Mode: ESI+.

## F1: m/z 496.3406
86.098	70	C5H12N+
104.108	157	C5H14NO+
125.000	50	C2H6O4P+
184.074	999	C5H15NO4P+
185.078	57
313.272	55
496.340	195	precursor
Annotation: LPC 16:0, C24H50NO7P, [M+H]+; lysophosphatidylcholine by its class-specific fragments. The spectrum gives chain length, not branching or attachment site. RT = 7.0 min

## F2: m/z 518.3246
86.099	44
104.107	207	C5H14NO+
125.000	101	C2H6O4P+
159.026	42
184.074	999	C5H15NO4P+
185.077	67
518.325	195	precursor
Annotation: [M+H]+ of LPC 18:3, C26H48NO7P (rule-based lipid annotation). The chain is known only by its carbons and double bonds. RT = 6.5 min

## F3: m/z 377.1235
197.010	191	C8H5O6+ (C11H16O2 lost)
212.033	353	C9H8O6+•
215.019	75	C8H7O7+ (C11H14O lost)
227.056	999	C10H11O6+ (C9H10O2 lost)
228.058	70
230.040	131
345.063	74
346.063	40
Annotation: Ion C19H21O8+, likely [M+H]+ of C19H20O8; structure open. Likely class: Flavonoids. Estimated probability 0.98. RT = 5.6 min.
Candidates for C19H20O8 [M+H]+, with the chance of each: COc1cc(C2CC(=O)c3c(O)c(OC)c(OC)c(OC)c3O2)ccc1O (in silico) 0.13 | COc1cccc(O)c1C1CC(=O)c2c(O)c(OC)c(OC)c(OC)c2O1 0.09 | COc1ccc(C2CC(=O)c3c(O)c(OC)c(OC)c(OC)c3O2)cc1O 0.05 | COc1ccc(O)c(C2CC(=O)c3c(O)c(OC)c(OC)c(OC)c3O2)c1 0.05 | COc1ccc(O)cc1C1CC(=O)c2c(O)c(OC)c(OC)c(OC)c2O1 0.03 | not listed 0.65

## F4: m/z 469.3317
105.070	909	C8H9+
119.086	524	C9H11+
121.100	373
145.101	409	C11H13+
175.148	339	C13H19+
181.086	774	C10H13O3+
185.134	253	C14H17+
187.149	399	C14H19+
197.135	290
223.149	365	C17H19+
239.181	488	C18H23+
293.226	635	C22H29+ (C8H16O4 lost)
433.311	367	C30H41O2+ (2 H2O lost)
469.332	999	precursor
Annotation: Ion formula C30H45O4+; adduct and structure open. Estimated probability 0.92. RT = 6.8 min

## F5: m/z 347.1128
136.015	50
145.029	73	C9H5O2+
154.027	41
164.010	48
177.056	116	C10H9O3+ (C8H10O4 lost)
182.022	195	C8H6O5+•
197.045	999	C9H9O5+ (C9H10O2 lost)
198.048	107
200.033	60
347.113	112	precursor
Annotation: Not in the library, but it fragments like 2',3-Dihydroxy-4,4',6'-Trimethoxychalcone (COc1cc(O)c(C(=O)C=Cc2ccc(OC)c(O)c2)c(OC)c1) offset by +15.9949 = +O. So [M+H]+ of C18H18O7. Reads as an extra oxygen (hydroxylated or oxidized form). The scaffold is a hypothesis. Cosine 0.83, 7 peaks. RT = 5.4 min

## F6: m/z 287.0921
119.049	71	C8H7O+ (C8H8O4 lost)
147.044	439	C9H7O2+ (C7H8O3 lost)
167.034	999	C8H7O4+ (C8H8O lost)
168.038	90
287.091	201	precursor
Annotation: [M+H]+ of Sakuranetin (C16H14O5); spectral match. COc1cc(O)c2c(c1)OC(c1ccc(O)cc1)CC2=O Stereochemistry is not determined. Class: Flavonoids. RT = 5.7 min

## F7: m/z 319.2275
121.102	514	C9H13+ (C11H18O3 lost)
147.081	394	C10H11O+ (C10H20O2 lost)
147.117	684	C11H15+ (C9H16O3 lost)
149.096	946	C10H13O+ (C10H18O2 lost)
185.097	621
185.133	369	C14H17+ (C6H14O3 lost)
199.113	389
199.148	450	C15H19+ (C5H12O3 lost)
213.127	619
227.143	432
241.159	687	C17H21O+ (C3H10O2 lost)
241.196	377	C18H25+ (C2H6O3 lost)
255.211	813	C19H27+ (CH2O2 + H2O lost)
283.206	999	C20H27O+ (2 H2O lost)
Annotation: Ion C20H31O3+, likely [M+H]+ of C20H30O3; structure open. Estimated probability 0.80. RT = 5.6 min

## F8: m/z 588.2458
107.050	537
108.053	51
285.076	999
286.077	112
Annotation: Not annotated. RT = 5.2 min

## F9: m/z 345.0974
148.053	70
256.074	60
269.045	62	C15H9O5+ (C3H8O2 lost)
284.068	834	C16H12O5+•
285.072	147
287.055	44	C15H11O6+ (C3H6O lost)
300.064	46
312.063	733	C17H12O6+•
313.067	135
315.050	86	C16H11O7+ (C2H6 lost)
329.066	69	C17H13O7+ (CH4 lost)
330.074	650	C17H14O7+•
331.077	112
345.097	999	precursor
Annotation: Ion C18H17O7+, likely [M+H]+ of C18H16O7; structure open. Estimated probability 1.00. RT = 5.5 min.
Candidates for C18H16O7 [M+H]+, with the chance of each: Cirsilineol, COc1cc(-c2cc(=O)c3c(O)c(OC)c(OC)cc3o2)ccc1O 0.50 | Eupatorin, COc1ccc(-c2cc(=O)c3c(O)c(OC)c(OC)cc3o2)cc1O 0.31 | not listed 0.19

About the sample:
Source given for the study: food metagenome
Acquired on: maXis
Preparation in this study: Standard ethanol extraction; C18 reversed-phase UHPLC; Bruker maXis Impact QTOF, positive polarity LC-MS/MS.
Sample metadata: extract: ethanol; method: C18 RP-UHPLC, positive mode, maXis Impact; material: dried oregano
Dataset: GFOP - Food - Plate20 fruit/veg
Tags: Global FoodOmics, GFOP, food, fruit, vegetable, metabolome
